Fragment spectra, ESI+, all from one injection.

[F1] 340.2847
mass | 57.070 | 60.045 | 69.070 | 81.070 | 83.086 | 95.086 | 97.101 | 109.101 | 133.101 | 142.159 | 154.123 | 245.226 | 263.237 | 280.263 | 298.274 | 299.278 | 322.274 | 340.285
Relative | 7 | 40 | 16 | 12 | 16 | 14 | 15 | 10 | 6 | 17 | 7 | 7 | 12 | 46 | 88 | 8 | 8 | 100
ann | C4H9+ | C2H6NO+ | C5H9+ | C6H9+ | C6H11+ | C7H11+ | C7H13+ | C8H13+ | C10H13+ | C9H20N+ loss of C11H18O3 | C9H16NO+ loss of C11H22O2 | C18H29+ loss of C2H9NO3 | C18H31O+ loss of C2H7NO2 | C18H34NO+ loss of C2H4O2 | C18H36NO2+ loss of C2H2O | - | C20H36NO2+ loss of H2O | C20H38NO3+ (precursor)
Result: The ion is C20H38NO3+. RT = 7.3 min

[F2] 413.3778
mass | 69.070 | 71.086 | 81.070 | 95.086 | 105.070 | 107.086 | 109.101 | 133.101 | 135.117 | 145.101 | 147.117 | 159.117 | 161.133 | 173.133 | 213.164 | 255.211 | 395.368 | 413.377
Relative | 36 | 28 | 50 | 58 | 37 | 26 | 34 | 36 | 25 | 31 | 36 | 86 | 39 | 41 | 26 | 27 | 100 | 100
ann | C5H9+ | C5H11+ | C6H9+ | C7H11+ | C8H9+ | C8H11+ | C8H13+ | C10H13+ | C10H15+ | C11H13+ | C11H15+ | C12H15+ | C12H17+ | C13H17+ | C16H21+ | C19H27+ loss of C10H22O | C29H47+ loss of H2O | C29H49O+ (precursor)
Result: The ion is C29H49O+. RT = 7.3 min

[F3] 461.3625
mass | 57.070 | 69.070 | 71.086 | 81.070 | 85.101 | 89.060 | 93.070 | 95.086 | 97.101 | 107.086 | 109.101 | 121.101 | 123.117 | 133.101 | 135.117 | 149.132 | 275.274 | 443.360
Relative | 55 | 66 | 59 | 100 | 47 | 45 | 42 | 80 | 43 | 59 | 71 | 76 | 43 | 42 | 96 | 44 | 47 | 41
ann | C4H9+ | C5H9+ | C5H11+ | C6H9+ | C6H13+ | - | C7H9+ | C7H11+ | C7H13+ | C8H11+ | C8H13+ | C9H13+ | C9H15+ | C10H13+ | C10H15+ | C11H17+ | C20H35+ loss of C9H14O4 | -
Result: Tentative composition C29H49O4+. RT = 7.4 min.
Structure candidates for C29H48O4 [M+H]+, most likely first: 47% Lexacalcitol, C=C1C(=CC=C2CCCC3(C)C2CCC3C(C)OCCCC(O)(CC)CC)CC(O)CC1O | 6% CC(=O)OC1C(O)CCC2(C)C3CCC4(C)C(C(C)CCCC(C)C)CCC4C3CC3OC312 | 3% C=C(C=CC(C)C1CCC2C1(C)CC(O)C1C3(C)CC(O)C(O)C(C)C3CCC21O)C(C)C | 44% not listed

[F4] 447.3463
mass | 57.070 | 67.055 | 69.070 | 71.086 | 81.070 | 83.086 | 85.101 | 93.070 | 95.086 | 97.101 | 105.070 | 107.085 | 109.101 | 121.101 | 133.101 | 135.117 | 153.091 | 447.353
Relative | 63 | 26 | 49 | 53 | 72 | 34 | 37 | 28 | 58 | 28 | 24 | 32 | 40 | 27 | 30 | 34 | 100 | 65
ann | C4H9+ | C5H7+ | C5H9+ | C5H11+ | C6H9+ | C6H11+ | C6H13+ | C7H9+ | C7H11+ | C7H13+ | C8H9+ | C8H11+ | C8H13+ | C9H13+ | C10H13+ | C10H15+ | C9H13O2+ | -
Result: The ion is C28H47O4+. RT = 7.4 min

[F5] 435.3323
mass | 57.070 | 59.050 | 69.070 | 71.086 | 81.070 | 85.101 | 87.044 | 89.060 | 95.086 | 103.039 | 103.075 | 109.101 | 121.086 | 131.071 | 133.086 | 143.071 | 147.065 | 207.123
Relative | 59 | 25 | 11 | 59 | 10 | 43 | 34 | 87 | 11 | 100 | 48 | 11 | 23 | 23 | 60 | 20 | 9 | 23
ann | C4H9+ | C3H7O+ | C5H9+ | C5H11+ | C6H9+ | C6H13+ | C4H7O2+ | C4H9O2+ | C7H11+ | C4H7O3+ | C5H11O2+ | C8H13+ | C5H13O3+ | C6H11O3+ | C6H13O3+ | C7H11O3+ | C6H11O4+ | C9H19O5+
Result: C23H47O7+; most likely C23H46O7 as [M+H]+. No structure assigned. RT = 7.4 min.
Structure candidates for C23H46O7 [M+H]+, most likely first: 26% CCCCCCCCCCCCCOC(=O)COCCOCCOCCOCCO | 7% CCCCCCCCCCCCCOCCOCCOCCOCCOCC(=O)O | 67% not listed

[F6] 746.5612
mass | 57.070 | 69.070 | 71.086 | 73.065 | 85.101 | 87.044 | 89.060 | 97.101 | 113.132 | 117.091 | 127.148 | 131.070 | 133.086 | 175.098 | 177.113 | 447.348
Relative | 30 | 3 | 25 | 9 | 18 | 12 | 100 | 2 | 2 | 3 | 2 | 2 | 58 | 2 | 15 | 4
ann | C4H9+ | - | C5H11+ | C4H9O+ | C6H13+ | C4H7O2+ | C4H9O2+ | - | - | - | - | - | C6H13O3+ | - | C8H17O4+ | -
Result: C37H80NO13+; most likely C37H76O13 as [M+NH4]+. No structure assigned. Class: Organooxygen compounds. RT = 7.4 min.
Structure candidates for C37H76O13 [M+NH4]+, most likely first: 30% CCCCCCCCCCCCCOCCOCCOCCOCCOCCOCCOCCOCCOCCOCCOCCOCCO | 6% CC(C)CCCCCCCCCCOCCOCCOCCOCCOCCOCCOCCOCCOCCOCCOCCOCCO | 64% not listed

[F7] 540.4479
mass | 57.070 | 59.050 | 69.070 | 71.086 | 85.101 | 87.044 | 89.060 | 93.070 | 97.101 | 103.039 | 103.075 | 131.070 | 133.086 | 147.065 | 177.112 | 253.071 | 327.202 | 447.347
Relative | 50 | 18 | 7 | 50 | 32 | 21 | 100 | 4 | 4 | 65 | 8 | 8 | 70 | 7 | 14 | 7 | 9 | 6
ann | C4H9+ | C3H7O+ | C5H9+ | C5H11+ | C6H13+ | C4H7O2+ | - | - | - | C4H7O3+ | C5H11O2+ | C6H11O3+ | - | C6H11O4+ | - | - | C14H31O8+ | -
Result: C28H62NO8+; most likely C28H58O8 as [M+NH4]+. No structure assigned. Class: Organooxygen compounds. RT = 7.4 min.
Structure candidates for C28H58O8 [M+NH4]+, most likely first: 48% CCCCCCCCCCCCCCOCCOCCOCCOCCOCCOCCOCCO | 52% not listed

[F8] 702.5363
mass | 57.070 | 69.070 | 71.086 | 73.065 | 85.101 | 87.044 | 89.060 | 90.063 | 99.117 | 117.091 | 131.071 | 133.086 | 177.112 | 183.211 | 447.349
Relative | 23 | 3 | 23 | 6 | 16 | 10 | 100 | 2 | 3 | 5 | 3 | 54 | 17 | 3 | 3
ann | C4H9+ | - | C5H11+ | C4H9O+ | C6H13+ | C4H7O2+ | C4H9O2+ | - | - | C6H13O2+ | - | C6H13O3+ | C8H17O4+ | - | -
Result: C35H76NO12+; most likely C35H72O12 as [M+NH4]+. No structure assigned. RT = 7.4 min.
Structure candidates for C35H72O12 [M+NH4]+, most likely first: 30% CCCCCCCCCCCCCOCCOCCOCCOCCOCCOCCOCCOCCOCCOCCOCCO | 8% CC(C)CCCCCCCCCCOCCOCCOCCOCCOCCOCCOCCOCCOCCOCCOCCO | 62% not listed

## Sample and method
Instrument: Q Exactive
Study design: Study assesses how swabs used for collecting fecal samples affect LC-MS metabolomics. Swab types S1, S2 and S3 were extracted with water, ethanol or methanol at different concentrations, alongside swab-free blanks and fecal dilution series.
Run type: blank
Method: C18 RP-UHPLC Q Exactive positive
Study: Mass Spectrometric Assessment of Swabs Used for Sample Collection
